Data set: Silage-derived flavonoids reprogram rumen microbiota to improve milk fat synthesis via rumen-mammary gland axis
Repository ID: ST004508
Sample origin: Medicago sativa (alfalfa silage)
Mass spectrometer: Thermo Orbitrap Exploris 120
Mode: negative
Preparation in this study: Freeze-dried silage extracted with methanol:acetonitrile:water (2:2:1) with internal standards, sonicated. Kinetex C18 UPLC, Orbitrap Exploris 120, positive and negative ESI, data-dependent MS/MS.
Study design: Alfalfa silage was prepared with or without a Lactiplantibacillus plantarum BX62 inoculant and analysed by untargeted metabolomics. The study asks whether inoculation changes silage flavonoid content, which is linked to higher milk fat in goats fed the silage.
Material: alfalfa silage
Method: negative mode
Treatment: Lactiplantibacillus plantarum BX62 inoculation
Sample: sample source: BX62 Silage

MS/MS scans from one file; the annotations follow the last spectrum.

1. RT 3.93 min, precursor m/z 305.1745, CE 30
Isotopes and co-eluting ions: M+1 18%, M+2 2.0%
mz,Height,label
135.0809,1.00,C9H11O-
305.1745,1.00,precursor
249.1485,0.83,C15H21O3- (loss of C3H4O)
125.0966,0.21,C8H13O-
97.0655,0.16,C6H9O-
287.1642,0.12,C18H23O3- (loss of H2O)
250.1522,0.09,
123.0810,0.07,C8H11O-
205.1591,0.07,C14H21O-
71.0499,0.06,C4H7O-
136.0843,0.06,
173.0422,0.05,
79.0551,0.04,C6H7-
263.1636,0.04,C16H23O3- (loss of C2H2O)
185.1172,0.04,
207.1021,0.04,
233.1167,0.03,
209.1174,0.03,
223.1329,0.03,
59.0136,0.03,
151.1120,0.03,
121.0653,0.03,
2. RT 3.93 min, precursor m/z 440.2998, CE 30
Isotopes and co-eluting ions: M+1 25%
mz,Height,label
440.3000,1.00,precursor
130.0868,0.50,C6H12NO2-
85.0292,0.02,C4H5O2-
252.2323,0.02,C16H30NO-
131.0905,0.02,
89.0240,0.01,
59.0136,0.01,
351.1712,0.01,
309.2053,0.01,
3. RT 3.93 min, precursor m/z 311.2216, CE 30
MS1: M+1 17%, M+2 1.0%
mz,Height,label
311.2212,1.00,precursor
171.1019,0.46,C9H15O3-
293.2099,0.23,
185.1175,0.19,C10H17O3-
292.1986,0.18,
176.0709,0.16,
275.2004,0.13,C18H27O2- (loss of 2 H2O)
107.0862,0.11,C8H11-
253.1799,0.10,C15H25O3- (loss of C3H6O)
172.1053,0.10,
250.1226,0.09,
121.1019,0.09,C9H13-
235.1695,0.07,C15H23O2- (loss of C3H8O2)
164.0711,0.06,
252.1673,0.05,
146.0604,0.05,
91.0549,0.04,C7H7-
71.0499,0.04,C4H7O-
137.0966,0.04,C9H13O-
72.0088,0.04,
81.0706,0.03,C6H9-
147.0445,0.03,C9H7O2-
4. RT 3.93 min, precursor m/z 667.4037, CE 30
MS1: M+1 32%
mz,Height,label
667.4026,1.00,precursor
75.0084,0.08,C2H3O3-
113.0239,0.06,C5H5O3-
85.0292,0.05,C4H5O2-
649.3932,0.04,C36H57O10- (loss of H2O)
99.0084,0.01,C4H3O3-
609.3611,0.01,C33H53O10- (loss of C3H6O)
650.3993,0.01,
175.0243,0.01,C6H7O6-
71.0135,0.01,C3H3O2-
157.0138,0.01,C6H5O5-
607.3818,0.01,C34H55O9- (loss of C2H4O2)
5. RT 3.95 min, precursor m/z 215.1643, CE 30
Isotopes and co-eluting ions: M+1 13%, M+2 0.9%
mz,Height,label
215.1643,1.00,precursor
169.1591,0.03,C11H21O- (loss of CH2O2)
197.1534,0.01,C12H21O2- (loss of H2O)
213.1488,0.01,
125.0965,0.01,C8H13O- (loss of C4H10O2)
6. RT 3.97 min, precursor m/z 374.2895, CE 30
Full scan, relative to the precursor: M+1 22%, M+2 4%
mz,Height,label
59.0136,1.00,C2H3O2-
313.2350,0.02,
7. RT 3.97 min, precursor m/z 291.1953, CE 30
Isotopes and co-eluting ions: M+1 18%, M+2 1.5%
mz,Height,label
291.1952,1.00,precursor
71.0499,0.27,C4H7O-
97.0654,0.07,C6H9O-
235.1694,0.07,C15H23O2- (loss of C3H4O)
219.1380,0.06,C14H19O2- (loss of C4H8O)
207.1382,0.05,C13H19O2- (loss of C5H8O)
59.0136,0.04,C2H3O2-
181.1229,0.04,C11H17O2-
247.2052,0.04,C17H27O- (loss of CO2)
273.1844,0.02,C18H25O2- (loss of H2O)
163.1491,0.02,C12H19-
195.1388,0.01,C12H19O2- (loss of C6H8O)
175.1485,0.01,C13H19-
193.1226,0.01,
72.0533,0.01,
236.1730,0.01,
161.0994,0.01,
193.1589,0.01,
185.1168,0.01,
220.1416,0.01,
133.0651,0.01,
217.1583,0.01,
8. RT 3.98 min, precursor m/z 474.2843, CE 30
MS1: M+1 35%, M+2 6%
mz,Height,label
474.2840,1.00,precursor
164.0710,0.41,C9H10NO2-
147.0445,0.08,C9H7O2-
85.0292,0.05,C4H5O2-
91.0550,0.04,C7H7-
286.2160,0.03,C19H28NO-
210.1490,0.02,C12H20NO2-
59.0136,0.02,C2H3O2-
165.0746,0.02,
165.0551,0.02,C9H9O3-
309.2058,0.01,
97.0654,0.01,
291.1960,0.01,
182.1546,0.01,
57.0344,0.01,
170.1180,0.01,
311.2235,0.01,
327.2150,0.01,
228.1596,0.01,
9. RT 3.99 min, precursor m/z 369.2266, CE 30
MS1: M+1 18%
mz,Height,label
59.0136,1.00,C2H3O2-
309.2058,0.98,C18H29O4- (loss of C2H4O2)
369.2267,0.66,precursor
211.1331,0.43,C12H19O3-
291.1954,0.35,C18H27O3- (loss of C2H6O3)
251.1641,0.31,C15H23O3-
327.2165,0.17,C18H31O5- (loss of C2H2O)
197.1175,0.14,C11H17O3-
310.2094,0.12,
171.1021,0.11,C9H15O3-
223.1689,0.08,C14H23O2-
233.1537,0.07,C15H21O2-
183.1382,0.07,C11H19O2-
292.1978,0.04,
181.1226,0.04,
209.1535,0.04,
195.1379,0.04,
137.0964,0.04,
212.1369,0.03,
273.1852,0.03,
252.1677,0.03,
111.0809,0.03,
10. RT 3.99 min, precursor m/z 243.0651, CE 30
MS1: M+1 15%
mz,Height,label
152.0109,1.00,C7H4O4-•
135.0082,0.84,
243.0652,0.55,precursor
197.0600,0.50,C13H9O2- (loss of CH2O2)
137.0238,0.48,C7H5O3-
108.0214,0.47,C6H4O2-•
107.0134,0.46,
109.0292,0.39,C6H5O2-
121.0290,0.23,C7H5O2-
79.0186,0.13,C5H3O-
213.0548,0.10,C13H9O3- (loss of CH2O)
215.0705,0.09,C13H11O3- (loss of CO)
125.0239,0.08,C6H5O3-
198.1574,0.06,
224.1367,0.06,
199.0757,0.06,C13H11O2- (loss of CO2)
198.0637,0.05,
180.1467,0.05,
153.0145,0.05,
69.0343,0.05,C4H5O-
136.0115,0.04,
97.0291,0.03,
11. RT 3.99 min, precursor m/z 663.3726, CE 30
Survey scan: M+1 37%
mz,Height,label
663.3718,1.00,precursor
113.0240,0.08,C5H5O3-
487.3409,0.07,C30H47O5-
75.0085,0.06,C2H3O3-
85.0292,0.05,C4H5O2-
116.0110,0.02,
157.0136,0.01,C6H5O5-
488.3435,0.01,
601.3741,0.01,
439.3193,0.01,C29H43O3-
175.0241,0.01,C6H7O6-
485.3268,0.01,
99.0084,0.01,C4H3O3-
351.2145,0.01,
95.0137,0.01,
645.3617,0.01,
12. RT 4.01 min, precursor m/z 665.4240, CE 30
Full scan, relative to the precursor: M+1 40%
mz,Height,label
605.4037,1.00,C35H57O8- (loss of C2H4O2)
131.0345,0.42,C5H7O4-
606.4072,0.21,
113.0240,0.17,C5H5O3-
85.0292,0.15,C4H5O2-
75.0085,0.13,C2H3O3-
101.0240,0.12,C4H5O3-
473.3619,0.11,C30H49O4-
488.3445,0.08,
73.9328,0.07,
489.3478,0.04,
71.0137,0.03,
487.3389,0.03,
157.0134,0.03,
116.0111,0.02,
114.0274,0.02,
474.3673,0.02,
13. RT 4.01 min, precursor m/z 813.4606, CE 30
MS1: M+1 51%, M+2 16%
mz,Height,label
813.4574,1.00,precursor
113.0240,0.05,C5H5O3-
101.0240,0.05,C4H5O3-
89.0241,0.03,C3H5O3-
99.0083,0.03,C4H3O3-
119.0345,0.02,C4H7O4-
157.0135,0.02,C6H5O5-
633.3968,0.02,C36H57O9-
95.0135,0.01,C5H3O2-
183.1383,0.01,C11H19O2-
503.3344,0.01,C30H47O6-
651.4067,0.01,C36H59O10-
161.0448,0.01,C6H9O5-
139.1120,0.01,C9H15O-
359.2576,0.01,C23H35O3-
632.3846,0.01,
14. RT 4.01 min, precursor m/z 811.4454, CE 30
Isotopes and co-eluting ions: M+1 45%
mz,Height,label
811.4439,1.00,precursor
113.0240,0.05,C5H5O3-
101.0240,0.04,C4H5O3-
85.0292,0.03,C4H5O2-
89.0241,0.03,C3H5O3-
99.0084,0.03,C4H3O3-
119.0345,0.02,C4H7O4-
157.0136,0.02,C6H5O5-
631.3807,0.02,C36H55O9-
473.3611,0.01,C30H49O4-
95.0135,0.01,C5H3O2-
503.3344,0.01,C30H47O6-
663.3708,0.01,C36H55O11-
664.3748,0.01,
139.0030,0.01,
161.0448,0.01,C6H9O5-
425.3404,0.01,C29H45O2-
193.0340,0.01,C6H9O7-
131.0342,0.01,C5H7O4-
15. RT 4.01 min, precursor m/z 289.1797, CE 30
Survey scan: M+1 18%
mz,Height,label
289.1795,1.00,precursor
245.1900,0.08,C17H25O- (loss of CO2)
109.0655,0.06,C7H9O-
287.1641,0.03,
145.0653,0.03,C10H9O-
167.1071,0.02,C10H15O2-
271.1693,0.02,C18H23O2- (loss of H2O)
143.1073,0.02,C8H15O2-
123.0814,0.02,C8H11O-
111.0811,0.02,C7H11O-
179.1068,0.01,C11H15O2-
59.0135,0.01,C2H3O2-
149.0967,0.01,C10H13O-
273.1486,0.01,C17H21O3- (loss of CH4)
151.1122,0.01,C10H15O-
246.1933,0.01,
137.0966,0.01,C9H13O-
181.1224,0.01,C11H17O2-
261.1849,0.01,C17H25O2- (loss of CO)
106.0424,0.01,
161.0986,0.01,
83.0500,0.01,C5H7O-
16. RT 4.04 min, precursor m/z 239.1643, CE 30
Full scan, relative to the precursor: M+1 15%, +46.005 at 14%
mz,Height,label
239.1641,1.00,precursor
221.1537,0.71,C14H21O2- (loss of H2O)
183.1383,0.23,C11H19O2- (loss of C3H4O)
209.1539,0.19,C13H21O2- (loss of CH2O)
223.0274,0.15,
195.1382,0.14,C12H19O2- (loss of C2H4O)
222.1571,0.07,
59.0136,0.05,C2H3O2-
181.1225,0.03,C11H17O2- (loss of C3H6O)
167.1071,0.02,
224.0277,0.02,
184.1418,0.02,
210.1566,0.02,
177.1642,0.02,
17. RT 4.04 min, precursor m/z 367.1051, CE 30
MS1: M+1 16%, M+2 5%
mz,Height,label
367.1049,1.00,precursor
96.9597,0.48,HO4S-
256.9962,0.07,C6H9O9S-
74.0245,0.04,
331.2476,0.03,
59.0136,0.02,C2H3O2-
329.2321,0.02,
291.1942,0.01,
241.0012,0.01,
307.1895,0.01,
289.1787,0.01,
18. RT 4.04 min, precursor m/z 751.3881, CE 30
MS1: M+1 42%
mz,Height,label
665.3876,1.00,C36H57O11- (loss of C3H2O3)
707.3979,0.38,C38H59O12- (loss of CO2)
666.3909,0.24,
708.4018,0.10,
113.0240,0.09,C5H5O3-
647.3769,0.07,C36H55O10-
85.0292,0.05,C4H5O2-
633.3624,0.03,
19. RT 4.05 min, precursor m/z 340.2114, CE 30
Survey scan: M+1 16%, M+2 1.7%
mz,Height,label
130.0868,1.00,C6H12NO2-
340.2112,0.44,precursor
165.1278,0.09,C11H17O-
278.2116,0.06,C17H28NO2- (loss of CH2O3)
322.2012,0.05,C18H28NO4- (loss of H2O)
143.0710,0.04,
131.0903,0.04,
296.2224,0.03,
20. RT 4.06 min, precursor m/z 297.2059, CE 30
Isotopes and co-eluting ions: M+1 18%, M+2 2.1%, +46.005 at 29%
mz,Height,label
297.2056,1.00,precursor
209.1538,0.49,C13H21O2- (loss of C4H8O2)
87.0448,0.14,C4H7O2-
279.1952,0.11,C17H27O3- (loss of H2O)
59.0136,0.06,C2H3O2-
261.1850,0.06,C17H25O2- (loss of 2 H2O)
210.1571,0.04,
221.1536,0.04,C14H21O2- (loss of C3H8O2)
165.0916,0.04,C10H13O2-
169.1226,0.03,C10H17O2-
57.0343,0.03,C3H5O-
253.1797,0.02,C15H25O3- (loss of C2H4O)
183.1384,0.02,C11H19O2-
235.1697,0.02,
239.1641,0.02,
58.0058,0.02,
227.1270,0.01,
201.1121,0.01,
253.2512,0.01,
187.0964,0.01,
111.0814,0.01,
282.0149,0.01,

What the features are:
1 (305.1745): Ion formula C18H25O4-; adduct and structure open.
2 (440.2998): Ion C24H42NO6-, likely [M-H]- of C24H43NO6; structure open. Likely class: Carboxylic acids and derivatives.
3 (311.2216): Ion formula C18H31O4-; adduct and structure open.
4 (667.4037): Ion C36H59O11-, likely [M-H]- of C36H60O11; structure open.
5 (215.1643): Ion formula C12H23O3-; adduct and structure open.
6 (374.2895): Ion formula C20H40NO5-; adduct and structure open.
7 (291.1953): Ion formula C18H27O3-; adduct and structure open. Likely class: Fatty Acyls.
8 (474.2843): Ion C27H40NO6-, likely [M-H]- of C27H41NO6; structure open. Likely class: Carboxylic acids and derivatives.
9 (369.2266): Ion formula C20H33O6-; adduct and structure open.
10 (243.0651): Ion formula C14H11O4-; adduct and structure open. Likely class: Benzene and substituted derivatives.
11 (663.3726): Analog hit: Olean-12-en-28-oic acid, 3-(beta-D-glucopyranuronosyloxy)-23-hydroxy-, (3beta,5xi,9xi,18xi)- | CC1(C)CCC2(C(=O)O)CCC3(C)C(=CCC4C5(C)CCC(OC6OC(C(=O)O)C(O)C(O)C6O)C(C)(CO)C5CCC43C)C2C1 | [M-H]- | delta +15.9949 | +O. Ion C36H55O11-, neutral C36H56O11. Reads as an extra oxygen (hydroxylated or oxidized form). The scaffold is a hypothesis.
12 (665.4240): Ion formula C37H61O10-; adduct and structure open.
13 (813.4606): Ion C42H69O15-, likely [M-H]- of C42H70O15; structure open.
14 (811.4454): Ion formula C42H67O15-; adduct and structure open. Likely class: Prenol lipids.
15 (289.1797): Ion formula C18H25O3-; adduct and structure open.
16 (239.1643): Ion formula C14H23O3-; adduct and structure open.
17 (367.1051): Ion C14H23O9S-, likely [M-H]- of C14H24O9S; structure open.
18 (751.3881): Ion C39H59O14-, likely [M-H]- of C39H60O14; structure open. Likely class: Prenol lipids.
19 (340.2114): Ion C18H30NO5-, likely [M-H]- of C18H31NO5; structure open. Likely class: Carboxylic acids and derivatives.
20 (297.2059): Ion formula C17H29O4-; adduct and structure open.
